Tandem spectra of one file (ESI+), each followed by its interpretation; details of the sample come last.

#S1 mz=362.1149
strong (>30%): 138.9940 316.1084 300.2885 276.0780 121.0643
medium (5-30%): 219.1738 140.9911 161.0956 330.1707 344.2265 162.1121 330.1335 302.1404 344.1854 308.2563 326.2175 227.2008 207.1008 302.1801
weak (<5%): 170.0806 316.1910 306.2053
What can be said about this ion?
bezafibrate, CC(C)(Oc1ccc(CCNC(=O)c2ccc(Cl)cc2)cc1)C(=O)O or a close isomer (C19H20ClNO4, [M+H]+). Likely class: Benzene and substituted derivatives. (p = 0.97). Retention time: 457 s.
Ranked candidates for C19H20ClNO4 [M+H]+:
  33% bezafibrate, CC(C)(Oc1ccc(CCNC(=O)c2ccc(Cl)cc2)cc1)C(=O)O
  67% none of these
Peak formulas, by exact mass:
  316.1084: C18H19ClNO2+
  276.0780: C15H15ClNO2+
  207.1008: C12H15O3+
  170.0806: C8H12NO3+
  162.1121: C7H16NO3+
  161.0956: C11H13O+
  138.9940: C7H4ClO+
  121.0643: C8H9O+

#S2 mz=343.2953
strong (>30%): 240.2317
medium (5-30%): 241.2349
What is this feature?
The ion is C19H39N2O3+. (p = 1.00). Retention time: 450 s.
Peak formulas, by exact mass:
  240.2317: C15H30NO+

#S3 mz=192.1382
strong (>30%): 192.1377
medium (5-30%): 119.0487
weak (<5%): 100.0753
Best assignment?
The ion is C12H18NO+. (p = 1.00). Retention time: 414 s.
Peak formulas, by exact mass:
  192.1377: C12H18NO+ precursor
  119.0487: C8H7O+
  100.0753: C5H10NO+

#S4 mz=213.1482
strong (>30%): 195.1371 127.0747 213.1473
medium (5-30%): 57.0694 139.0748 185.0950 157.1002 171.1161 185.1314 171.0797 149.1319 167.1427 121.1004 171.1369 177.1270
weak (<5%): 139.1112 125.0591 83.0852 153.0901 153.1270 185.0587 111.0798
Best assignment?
The ion is C12H21O3+. (p = 1.00). Retention time: 459 s.
Peak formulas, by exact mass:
  213.1473: C12H21O3+ precursor
  195.1371: C12H19O2+
  177.1270: C12H17O+
  171.1369: C10H19O2+
  167.1427: C11H19O+
  149.1319: C11H17+
  139.1112: C9H15O+
  139.0748: C8H11O2+
  127.0747: C7H11O2+
  125.0591: C7H9O2+
  121.1004: C9H13+
  83.0852: C6H11+
  57.0694: C4H9+

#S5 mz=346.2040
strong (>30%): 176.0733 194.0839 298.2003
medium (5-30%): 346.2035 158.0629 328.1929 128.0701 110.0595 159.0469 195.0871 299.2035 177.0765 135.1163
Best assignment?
Tentative composition C17H32NO4S+. (p = 0.87). Retention time: 429 s.
Peak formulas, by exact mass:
  346.2035: C17H32NO4S+ precursor
  328.1929: C17H30NO3S+
  298.2003: C16H28NO4+
  194.0839: C7H16NO3S+
  176.0733: C7H14NO2S+
  159.0469: C7H11O2S+
  158.0629: C7H12NOS+
  135.1163: C10H15+
  128.0701: C6H10NO2+
  110.0595: C6H8NO+

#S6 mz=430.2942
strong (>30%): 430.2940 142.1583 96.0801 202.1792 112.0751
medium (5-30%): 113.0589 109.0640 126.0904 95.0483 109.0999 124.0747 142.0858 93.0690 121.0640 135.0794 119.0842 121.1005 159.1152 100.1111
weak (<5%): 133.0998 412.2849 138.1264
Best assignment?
Tentative composition C26H40NO4+. (p = 0.86). Retention time: 424 s.
Peak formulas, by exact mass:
  430.2940: C26H40NO4+ precursor
  202.1792: C11H24NO2+
  159.1152: C12H15+
  142.1583: C9H20N+
  142.0858: C7H12NO2+
  138.1264: C9H16N+
  135.0794: C9H11O+
  133.0998: C10H13+
  126.0904: C7H12NO+
  124.0747: C7H10NO+
  121.1005: C9H13+
  121.0640: C8H9O+
  119.0842: C9H11+
  113.0589: C6H9O2+
  112.0751: C6H10NO+
  109.0999: C8H13+
  109.0640: C7H9O+
  100.1111: C6H14N+
  96.0801: C6H10N+
  95.0483: C6H7O+
  93.0690: C7H9+

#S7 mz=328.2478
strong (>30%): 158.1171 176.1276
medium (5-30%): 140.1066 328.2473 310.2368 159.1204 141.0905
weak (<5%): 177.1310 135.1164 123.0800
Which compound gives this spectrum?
Level 2: C18H33NO4 | [M+H]+ | CC(C)CC1NC(=O)CCCCCCCC(C)OC(=O)CC1O. Retention time: 472 s.
Peak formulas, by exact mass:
  328.2473: C18H34NO4+ precursor
  310.2368: C18H32NO3+
  176.1276: C8H18NO3+
  158.1171: C8H16NO2+
  140.1066: C8H14NO+
  135.1164: C10H15+
  123.0800: C8H11O+

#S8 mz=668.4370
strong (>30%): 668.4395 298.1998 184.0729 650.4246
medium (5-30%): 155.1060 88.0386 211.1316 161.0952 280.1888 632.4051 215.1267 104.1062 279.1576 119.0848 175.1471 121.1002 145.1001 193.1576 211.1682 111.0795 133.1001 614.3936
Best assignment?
No confident match or formula. Retention time: 435 s.

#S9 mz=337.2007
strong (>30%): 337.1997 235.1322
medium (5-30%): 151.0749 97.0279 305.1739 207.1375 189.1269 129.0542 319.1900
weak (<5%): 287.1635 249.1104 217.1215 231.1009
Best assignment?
The ion is C19H29O5+. (p = 1.00). Retention time: 417 s.
Peak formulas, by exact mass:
  337.1997: C19H29O5+ precursor
  319.1900: C19H27O4+
  305.1739: C18H25O4+
  287.1635: C18H23O3+
  249.1104: C14H17O4+
  235.1322: C14H19O3+
  207.1375: C13H19O2+
  189.1269: C13H17O+
  151.0749: C9H11O2+
  129.0542: C6H9O3+
  97.0279: C5H5O2+

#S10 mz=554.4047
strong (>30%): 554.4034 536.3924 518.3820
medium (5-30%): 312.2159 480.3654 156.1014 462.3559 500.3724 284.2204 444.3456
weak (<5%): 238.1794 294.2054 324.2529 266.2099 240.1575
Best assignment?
Likely formula C31H55NO7 ([M+H]+, ion C31H56NO7+). (p = 0.72). Retention time: 440 s.
Peak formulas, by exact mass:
  554.4034: C31H56NO7+ precursor
  536.3924: C31H54NO6+
  518.3820: C31H52NO5+
  500.3724: C31H50NO4+
  480.3654: C28H50NO5+
  462.3559: C28H48NO4+
  444.3456: C28H46NO3+
  324.2529: C19H34NO3+
  312.2159: C17H30NO4+
  294.2054: C17H28NO3+
  284.2204: C16H30NO3+
  266.2099: C16H28NO2+
  238.1794: C14H24NO2+
  156.1014: C8H14NO2+

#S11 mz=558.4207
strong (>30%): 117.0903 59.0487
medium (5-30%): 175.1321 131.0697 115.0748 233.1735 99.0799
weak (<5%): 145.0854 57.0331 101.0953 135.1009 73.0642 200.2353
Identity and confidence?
C27H56O10, seen as [M+NH4]+; assigned to PPG (9), CC(O)COC(C)COC(C)COC(C)COC(C)COC(C)COC(C)COC(C)COC(C)CO. Likely class: Organooxygen compounds. (p = 0.94). Retention time: 465 s.
Ranked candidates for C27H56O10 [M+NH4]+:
  94% PPG (9), CC(O)COC(C)COC(C)COC(C)COC(C)COC(C)COC(C)COC(C)COC(C)CO
  6% none of these
Peak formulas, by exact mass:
  233.1735: C12H25O4+
  175.1321: C9H19O3+
  145.0854: C7H13O3+
  131.0697: C6H11O3+
  117.0903: C6H13O2+
  115.0748: C6H11O2+
  99.0799: C6H11O+
  59.0487: C3H7O+

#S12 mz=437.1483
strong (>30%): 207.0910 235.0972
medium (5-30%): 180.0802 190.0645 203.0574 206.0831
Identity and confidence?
Neutral formula C22H21ClN6O2 ([M+H]+); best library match Losartan carboxylic acid, SMILES CCCCc1nc(Cl)c(C(=O)O)n1Cc1ccc(-c2ccccc2-c2nn[nH]n2)cc1. Isomers are not excluded. Retention time: 451 s.
Peak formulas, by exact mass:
  235.0972: C14H11N4+ (piece *Cc1ccc(-c2ccccc2-c2nn[nH]n2)cc1)
  207.0910: C14H11N2+
  203.0574: C8H12ClN2O2+ (piece *n1c(CCCC)nc(Cl)c1C(=O)O)
  190.0645: C14H8N+
  180.0802: C13H10N+

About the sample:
Source given for the study: environmental samples
Mass spectrometer: LTQ Orbitrap Elite
Material: seawater or river water
Latitude and longitude as deposited: 32.54 N, 117.13 W
Site: Border Field
Method: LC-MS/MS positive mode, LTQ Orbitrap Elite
Setting: surf zone
Extract: PPL solid-phase extraction
Dataset: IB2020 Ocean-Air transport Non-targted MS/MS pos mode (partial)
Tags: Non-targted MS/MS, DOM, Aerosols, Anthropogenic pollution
